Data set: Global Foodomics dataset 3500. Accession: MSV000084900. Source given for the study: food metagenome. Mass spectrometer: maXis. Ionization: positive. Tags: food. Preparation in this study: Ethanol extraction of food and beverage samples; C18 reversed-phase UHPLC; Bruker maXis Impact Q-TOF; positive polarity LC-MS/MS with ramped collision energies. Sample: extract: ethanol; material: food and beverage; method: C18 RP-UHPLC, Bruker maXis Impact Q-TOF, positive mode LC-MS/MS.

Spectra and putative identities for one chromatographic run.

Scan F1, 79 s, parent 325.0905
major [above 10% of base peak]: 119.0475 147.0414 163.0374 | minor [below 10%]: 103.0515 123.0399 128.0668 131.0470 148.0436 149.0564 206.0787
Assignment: Composition C15H17O8+; not identified further. Class: Cinnamic acids and derivatives.
Peak assignments: 163.0374 C9H7O3+ | 149.0564 C9H9O2+ | 147.0414 C9H7O2+ | 119.0475 C8H7O+ | 103.0515 C8H7+

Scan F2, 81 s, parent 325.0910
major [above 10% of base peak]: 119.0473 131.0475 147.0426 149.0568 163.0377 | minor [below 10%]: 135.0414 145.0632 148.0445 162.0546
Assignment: Composition C15H17O8+; not identified further. Class: Cinnamic acids and derivatives.
Peak assignments: 163.0377 C9H7O3+ | 149.0568 C9H9O2+ | 147.0426 C9H7O2+ | 145.0632 C10H9O+ | 135.0414 C8H7O2+ | 119.0473 C8H7O+

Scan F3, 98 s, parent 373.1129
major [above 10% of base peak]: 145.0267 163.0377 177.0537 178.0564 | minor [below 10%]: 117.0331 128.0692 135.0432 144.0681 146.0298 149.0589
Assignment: Likely formula C16H20O10 ([M+H]+, ion C16H21O10+).
Peak assignments: 177.0537 C10H9O3+ | 163.0377 C9H7O3+ | 149.0589 C9H9O2+ | 145.0267 C9H5O2+ | 117.0331 C8H5O+

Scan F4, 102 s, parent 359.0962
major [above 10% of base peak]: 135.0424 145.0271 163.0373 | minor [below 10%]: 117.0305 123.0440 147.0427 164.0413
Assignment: Likely formula C15H18O10 ([M+H]+, ion C15H19O10+).
Peak assignments: 163.0373 C9H7O3+ | 147.0427 C9H7O2+ | 145.0271 C9H5O2+ | 135.0424 C8H7O2+ | 117.0305 C8H5O+
Structure candidates for C15H18O10 [M+H]+, most likely first: O=C(C=Cc1ccc(O)c(O)c1)OC(C(=O)O)C(O)C(O)C(O)CO (in silico), p=0.11 | O=C(C=Cc1ccc(O)c(O)c1)OC(=O)C(O)C(O)C(O)C(O)CO, p=0.09 | O=C(C=Cc1ccc(O)c(O)c1)OCC(O)C(O)C(O)C(O)C(=O)O (in silico), p=0.06 | O=C(C=Cc1ccc(O)c(O)c1)OOCC1OC(O)C(O)C(O)C1O, p=0.03 | none of these, p=0.71

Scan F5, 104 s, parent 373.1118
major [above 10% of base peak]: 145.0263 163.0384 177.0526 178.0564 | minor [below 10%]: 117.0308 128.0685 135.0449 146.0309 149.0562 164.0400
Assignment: Likely formula C16H20O10 ([M+H]+, ion C16H21O10+).
Peak assignments: 177.0526 C10H9O3+ | 163.0384 C9H7O3+ | 149.0562 C9H9O2+ | 145.0263 C9H5O2+ | 117.0308 C8H5O+

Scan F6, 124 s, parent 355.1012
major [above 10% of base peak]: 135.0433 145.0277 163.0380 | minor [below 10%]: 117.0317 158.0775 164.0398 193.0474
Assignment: [M+H]+, C16H18O9, OC(=O)C1(O)CC(O)C(O)C(OC(=O)C=Cc2ccc(O)c(O)c2)C1, Chlorogenic Acid [level 2] The spectrum does not separate it from Cryptochlorogenic acid (O=C(C=Cc1ccc(O)c(O)c1)OC1C(O)CC(O)(C(=O)O)CC1O).
Peak assignments: 163.0380 C9H7O3+ | 145.0277 C9H5O2+ | 135.0433 C8H7O2+ | 117.0317 C8H5O+

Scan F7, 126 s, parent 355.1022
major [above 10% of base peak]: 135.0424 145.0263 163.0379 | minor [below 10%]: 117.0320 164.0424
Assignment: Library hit: Chlorogenic Acid; C16H18O9; [M+H]+; O=C(C=Cc1ccc(O)c(O)c1)OC1CC(O)(C(=O)O)CC(O)C1O. Alternative with the same formula: Cryptochlorogenic acid (O=C(C=Cc1ccc(O)c(O)c1)OC1C(O)CC(O)(C(=O)O)CC1O).
Peak assignments: 163.0379 C9H7O3+ | 145.0263 C9H5O2+ | 135.0424 C8H7O2+ | 117.0320 C8H5O+

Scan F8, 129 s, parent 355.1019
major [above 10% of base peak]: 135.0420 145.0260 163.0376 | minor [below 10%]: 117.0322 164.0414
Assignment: [M+H]+ of Chlorogenic Acid (C16H18O9); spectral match. C1(OC(=O)C=Cc2ccc(O)c(O)c2)CC(O)(C(=O)O)CC(O)C1O The spectrum does not separate it from Cryptochlorogenic acid (O=C(C=Cc1ccc(O)c(O)c1)OC1C(O)CC(O)(C(=O)O)CC1O). Class: Organooxygen compounds.
Peak assignments: 163.0376 C9H7O3+ | 145.0260 C9H5O2+ | 135.0420 C8H7O2+ | 117.0322 C8H5O+

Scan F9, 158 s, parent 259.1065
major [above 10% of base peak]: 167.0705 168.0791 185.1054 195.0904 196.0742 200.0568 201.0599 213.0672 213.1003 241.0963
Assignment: Likely formula C14H14N2O3 ([M+H]+, ion C14H15N2O3+).
Peak assignments: 241.0963 C14H13N2O2+ | 213.1003 C13H13N2O+ | 196.0742 C13H10NO+ | 195.0904 C13H11N2+ | 185.1054 C12H13N2+ | 168.0791 C12H10N+

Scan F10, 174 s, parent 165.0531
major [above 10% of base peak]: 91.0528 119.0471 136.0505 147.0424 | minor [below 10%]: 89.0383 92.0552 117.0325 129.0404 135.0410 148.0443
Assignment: Composition C9H9O3+; not identified further. Class: Cinnamic acids and derivatives.
Peak assignments: 147.0424 C9H7O2+ | 135.0410 C8H7O2+ | 119.0471 C8H7O+ | 117.0325 C8H5O+ | 91.0528 C7H7+ | 89.0383 C7H5+

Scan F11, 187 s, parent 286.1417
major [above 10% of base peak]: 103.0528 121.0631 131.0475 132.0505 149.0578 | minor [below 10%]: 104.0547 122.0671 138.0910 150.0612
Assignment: Composition C17H20NO3+; not identified further.
Peak assignments: 149.0578 C9H9O2+ | 138.0910 C8H12NO+ | 121.0631 C8H9O+ | 103.0528 C8H7+

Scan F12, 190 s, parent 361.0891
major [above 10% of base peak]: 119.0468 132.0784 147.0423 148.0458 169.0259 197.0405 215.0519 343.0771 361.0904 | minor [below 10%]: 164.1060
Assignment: C16H18O8, [M+Na]+: 1,3,4-trihydroxy-5-[(E)-3-(4-hydroxyphenyl)prop-2-enoyl]oxycyclohexane-1-carboxylic acid or an isomer (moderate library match). O=C(C=Cc1ccc(O)cc1)OC1CC(O)(C(=O)O)CC(O)C1O. Class: Organic oxygen compounds / Organooxygen compounds.
Peak assignments: 343.0771 C16H16NaO7+ | 147.0423 C9H7O2+

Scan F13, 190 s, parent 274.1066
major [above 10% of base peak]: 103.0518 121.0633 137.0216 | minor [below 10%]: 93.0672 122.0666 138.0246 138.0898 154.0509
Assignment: Composition C15H16NO4+; not identified further. May be an in-source fragment.
Peak assignments: 137.0216 C7H5O3+ | 121.0633 C8H9O+ | 103.0518 C8H7+ | 93.0672 C7H9+

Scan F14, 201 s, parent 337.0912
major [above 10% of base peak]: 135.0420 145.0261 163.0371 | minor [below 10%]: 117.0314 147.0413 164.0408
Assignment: Likely formula C16H16O8 ([M+H]+, ion C16H17O8+). Class: Cinnamic acids and derivatives.
Peak assignments: 163.0371 C9H7O3+ | 145.0261 C9H5O2+ | 135.0420 C8H7O2+ | 117.0314 C8H5O+
Structure candidates for C16H16O8 [M+H]+, most likely first: Dactylifric acid, O=C(C=Cc1ccc(O)c(O)c1)OC1C=C(C(=O)O)CC(O)C1O, p=0.14 | 3-Caffeoylquinic acid lactone, O=C(C=Cc1ccc(O)c(O)c1)OC1CC2(O)CC(OC2=O)C1O, p=0.09 | 4-o-caffeoylshikimic acid, O=C(C=Cc1ccc(O)c(O)c1)OC1C(O)C=C(C(=O)O)CC1O, p=0.07 | O=C(C=Cc1ccc(O)c(O)c1)OC12CC(O)C(O)C(C1)OC2=O, p=0.05 | none of these, p=0.65

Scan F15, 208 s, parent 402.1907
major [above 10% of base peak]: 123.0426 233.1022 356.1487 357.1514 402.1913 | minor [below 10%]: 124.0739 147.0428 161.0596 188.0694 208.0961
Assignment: Likely formula C22H27NO6 ([M+H]+, ion C22H28NO6+).
Peak assignments: 402.1913 C22H28NO6+ (precursor) | 356.1487 C20H22NO5+ | 208.0961 C11H14NO3+ | 188.0694 C11H10NO2+ | 161.0596 C10H9O2+ | 147.0428 C9H7O2+ | 124.0739 C7H10NO+

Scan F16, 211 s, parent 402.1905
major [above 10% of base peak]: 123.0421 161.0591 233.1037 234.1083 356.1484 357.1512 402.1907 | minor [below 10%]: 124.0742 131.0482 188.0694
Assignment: Likely formula C22H27NO6 ([M+H]+, ion C22H28NO6+).
Peak assignments: 402.1907 C22H28NO6+ (precursor) | 356.1484 C20H22NO5+ | 188.0694 C11H10NO2+ | 161.0591 C10H9O2+ | 124.0742 C7H10NO+

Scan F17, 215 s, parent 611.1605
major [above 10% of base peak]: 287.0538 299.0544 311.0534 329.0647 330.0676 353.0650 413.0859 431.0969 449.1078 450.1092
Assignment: Composition C27H31O16+; not identified further. Class: Flavonoids.
Peak assignments: 311.0534 C17H11O6+ | 287.0538 C15H11O6+

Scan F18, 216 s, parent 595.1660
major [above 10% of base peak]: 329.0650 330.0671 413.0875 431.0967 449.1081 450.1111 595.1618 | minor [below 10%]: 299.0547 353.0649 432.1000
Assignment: Composition C27H31O15+; not identified further. Class: Flavonoids.
Peak assignments: 595.1618 C27H31O15+ (precursor) | 449.1081 C21H21O11+ | 413.0875 C14H21O14+

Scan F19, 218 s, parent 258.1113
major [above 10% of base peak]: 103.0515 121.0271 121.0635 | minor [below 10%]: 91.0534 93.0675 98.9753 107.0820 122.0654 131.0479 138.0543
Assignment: Composition C15H16NO3+; not identified further.
Peak assignments: 121.0635 C8H9O+ | 121.0271 C7H5O2+ | 103.0515 C8H7+ | 93.0675 C7H9+ | 91.0534 C7H7+

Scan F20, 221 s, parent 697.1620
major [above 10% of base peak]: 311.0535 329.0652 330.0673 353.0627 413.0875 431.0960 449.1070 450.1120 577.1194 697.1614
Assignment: Likely formula C30H32O19 ([M+H]+, ion C30H33O19+). Class: Flavonoids.
Peak assignments: 697.1614 C30H33O19+ (precursor) | 577.1194 C26H25O15+ | 413.0875 C14H21O14+ | 353.0627 C19H13O7+ | 311.0535 C17H11O6+
Structure candidates for C30H32O19 [M+H]+, most likely first: O=C(O)CC(=O)OCC1OC(OC2C(c3c(O)cc(O)c4c(=O)cc(-c5ccc(O)c(O)c5)oc34)OC(CO)C(O)C2O)C(O)C(O)C1O (in silico), p=0.15 | none of these, p=0.85

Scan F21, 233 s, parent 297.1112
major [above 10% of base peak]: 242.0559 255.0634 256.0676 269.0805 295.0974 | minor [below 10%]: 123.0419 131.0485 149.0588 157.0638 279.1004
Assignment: Composition C18H17O4+; not identified further.
Peak assignments: 279.1004 C18H15O3+ | 269.0805 C16H13O4+ | 255.0634 C15H11O4+ | 157.0638 C11H9O+ | 149.0588 C9H9O2+

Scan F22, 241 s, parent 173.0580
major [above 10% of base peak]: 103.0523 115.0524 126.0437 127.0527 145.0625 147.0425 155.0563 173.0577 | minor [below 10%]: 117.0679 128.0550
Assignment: Composition C11H9O2+; not identified further.
Peak assignments: 173.0577 C11H9O2+ (precursor) | 147.0425 C9H7O2+ | 145.0625 C10H9O+ | 127.0527 C10H7+ | 117.0679 C9H9+ | 115.0524 C9H7+ | 103.0523 C8H7+

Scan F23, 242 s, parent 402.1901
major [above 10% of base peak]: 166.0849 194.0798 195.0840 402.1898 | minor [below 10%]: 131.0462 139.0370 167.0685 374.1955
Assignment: Level 3: related to the [M+H]+ ion of 1,7-bis(3,4-dihydroxyphenyl)heptan-3-one, O=C(CCCCc1ccc(O)c(O)c1)CCc1ccc(O)c(O)c1, with +C3H5NO (+71.0371 Da). 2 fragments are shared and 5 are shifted. Likely C22H27NO6, observed as [M+H]+. The scaffold is a hypothesis.
Peak assignments: 402.1898 C22H28NO6+ (precursor) | 194.0798 C10H12NO3+ | 166.0849 C9H12NO2+

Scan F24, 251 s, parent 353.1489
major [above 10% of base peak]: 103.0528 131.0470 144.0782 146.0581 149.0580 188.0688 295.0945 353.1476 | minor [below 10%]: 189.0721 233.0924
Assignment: Composition C20H21N2O4+; not identified further.
Peak assignments: 353.1476 C20H21N2O4+ (precursor) | 295.0945 C18H15O4+ | 233.0924 C17H13O+ | 188.0688 C11H10NO2+ | 149.0580 C9H9O2+ | 146.0581 C9H8NO+ | 144.0782 C10H10N+ | 103.0528 C8H7+

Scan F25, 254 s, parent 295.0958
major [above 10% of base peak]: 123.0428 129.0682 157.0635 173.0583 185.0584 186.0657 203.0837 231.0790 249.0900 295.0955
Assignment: Composition C18H15O4+; not identified further.
Peak assignments: 295.0955 C18H15O4+ (precursor) | 249.0900 C17H13O2+ | 231.0790 C17H11O+ | 203.0837 C16H11+ | 185.0584 C12H9O2+ | 173.0583 C11H9O2+ | 157.0635 C11H9O+ | 129.0682 C10H9+

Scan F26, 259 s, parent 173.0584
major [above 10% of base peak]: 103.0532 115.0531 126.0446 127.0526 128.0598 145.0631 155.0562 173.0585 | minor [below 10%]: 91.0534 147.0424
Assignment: Composition C11H9O2+; not identified further.
Peak assignments: 173.0585 C11H9O2+ (precursor) | 147.0424 C9H7O2+ | 145.0631 C10H9O+ | 127.0526 C10H7+ | 115.0531 C9H7+ | 103.0532 C8H7+ | 91.0534 C7H7+

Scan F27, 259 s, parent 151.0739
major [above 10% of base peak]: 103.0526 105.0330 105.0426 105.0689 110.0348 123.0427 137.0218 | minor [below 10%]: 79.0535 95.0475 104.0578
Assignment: Composition C9H11O2+; not identified further. Class: Phenols.
Peak assignments: 105.0689 C8H9+ | 105.0330 C7H5O+ | 103.0526 C8H7+ | 95.0475 C6H7O+ | 79.0535 C6H7+

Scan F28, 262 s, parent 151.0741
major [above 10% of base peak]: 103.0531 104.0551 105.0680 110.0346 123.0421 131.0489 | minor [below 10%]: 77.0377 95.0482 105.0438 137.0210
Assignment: Composition C9H11O2+; not identified further. Class: Phenols.
Peak assignments: 105.0680 C8H9+ | 103.0531 C8H7+ | 95.0482 C6H7O+ | 77.0377 C6H5+

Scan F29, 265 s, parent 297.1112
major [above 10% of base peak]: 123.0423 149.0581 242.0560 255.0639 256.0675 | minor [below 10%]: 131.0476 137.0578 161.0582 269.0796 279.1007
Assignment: Composition C18H17O4+; not identified further.
Peak assignments: 279.1007 C18H15O3+ | 269.0796 C16H13O4+ | 255.0639 C15H11O4+ | 161.0582 C10H9O2+ | 149.0581 C9H9O2+ | 137.0578 C8H9O2+

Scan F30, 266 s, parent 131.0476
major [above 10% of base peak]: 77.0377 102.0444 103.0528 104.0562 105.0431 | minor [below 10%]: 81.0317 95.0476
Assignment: Composition C9H7O+; not identified further.
Peak assignments: 103.0528 C8H7+ | 77.0377 C6H5+

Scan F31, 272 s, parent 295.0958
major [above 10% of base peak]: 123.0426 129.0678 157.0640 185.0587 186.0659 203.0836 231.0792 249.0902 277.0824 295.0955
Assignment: Composition C18H15O4+; not identified further.
Peak assignments: 295.0955 C18H15O4+ (precursor) | 277.0824 C18H13O3+ | 249.0902 C17H13O2+ | 231.0792 C17H11O+ | 203.0836 C16H11+ | 185.0587 C12H9O2+ | 157.0640 C11H9O+ | 129.0678 C10H9+

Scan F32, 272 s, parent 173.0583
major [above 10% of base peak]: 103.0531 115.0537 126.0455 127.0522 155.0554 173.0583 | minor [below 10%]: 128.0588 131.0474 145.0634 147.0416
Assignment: Composition C11H9O2+; not identified further.
Peak assignments: 173.0583 C11H9O2+ (precursor) | 147.0416 C9H7O2+ | 145.0634 C10H9O+ | 127.0522 C10H7+ | 115.0537 C9H7+ | 103.0531 C8H7+

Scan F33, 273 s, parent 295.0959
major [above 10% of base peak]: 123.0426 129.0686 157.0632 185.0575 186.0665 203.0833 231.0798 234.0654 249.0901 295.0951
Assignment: Composition C18H15O4+; not identified further.
Peak assignments: 295.0951 C18H15O4+ (precursor) | 249.0901 C17H13O2+ | 231.0798 C17H11O+ | 203.0833 C16H11+ | 185.0575 C12H9O2+ | 157.0632 C11H9O+ | 129.0686 C10H9+

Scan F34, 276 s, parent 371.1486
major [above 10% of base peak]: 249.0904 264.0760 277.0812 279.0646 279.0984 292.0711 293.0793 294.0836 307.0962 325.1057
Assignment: Likely formula C21H22O6 ([M+H]+, ion C21H23O6+).
Peak assignments: 325.1057 C19H17O5+ | 307.0962 C19H15O4+ | 293.0793 C18H13O4+ | 279.0984 C18H15O3+ | 277.0812 C18H13O3+ | 249.0904 C17H13O2+

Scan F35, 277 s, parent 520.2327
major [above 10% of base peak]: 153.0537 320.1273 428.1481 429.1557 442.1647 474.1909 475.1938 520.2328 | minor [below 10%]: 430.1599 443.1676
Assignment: Likely formula C30H33NO7 ([M+H]+, ion C30H34NO7+).
Peak assignments: 520.2328 C30H34NO7+ (precursor) | 474.1909 C28H28NO6+ | 442.1647 C27H24NO5+ | 320.1273 C20H18NO3+ | 153.0537 C8H9O3+
Structure candidates for C30H33NO7 [M+H]+, most likely first: CCOC1c2c(cc3c4c2CCc2c(OC)cc(O)c(c2-4)CN3C)OCC1c1cc(OC)c(O)c(OC)c1 (in silico), p=0.11 | CCOCC1c2c(cc3c4c2CCc2c(OC)cc(O)c(c2-4)CN3)OCC1c1cc(OC)c(O)c(OC)c1 (in silico), p=0.04 | none of these, p=0.85

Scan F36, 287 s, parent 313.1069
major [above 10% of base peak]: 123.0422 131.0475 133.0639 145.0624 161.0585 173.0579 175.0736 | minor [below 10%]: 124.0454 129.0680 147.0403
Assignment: Composition C18H17O5+; not identified further.
Peak assignments: 175.0736 C11H11O2+ | 173.0579 C11H9O2+ | 161.0585 C10H9O2+ | 145.0624 C10H9O+ | 133.0639 C9H9O+ | 129.0680 C10H9+

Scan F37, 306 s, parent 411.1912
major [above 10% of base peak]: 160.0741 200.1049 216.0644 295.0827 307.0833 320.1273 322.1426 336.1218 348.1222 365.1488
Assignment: Likely formula C23H26N2O5 ([M+H]+, ion C23H27N2O5+).
Peak assignments: 365.1488 C21H21N2O4+ | 348.1222 C21H18NO4+ | 295.0827 C20H11N2O+ | 216.0644 C12H10NO3+ | 200.1049 C13H14NO+ | 160.0741 C10H10NO+

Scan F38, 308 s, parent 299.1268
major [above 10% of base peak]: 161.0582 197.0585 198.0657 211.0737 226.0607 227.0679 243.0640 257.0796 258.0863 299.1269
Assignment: Composition C18H19O4+; not identified further.
Peak assignments: 299.1269 C18H19O4+ (precursor) | 257.0796 C15H13O4+ | 243.0640 C14H11O4+ | 227.0679 C14H11O3+ | 211.0737 C14H11O2+ | 197.0585 C13H9O2+ | 161.0582 C10H9O2+
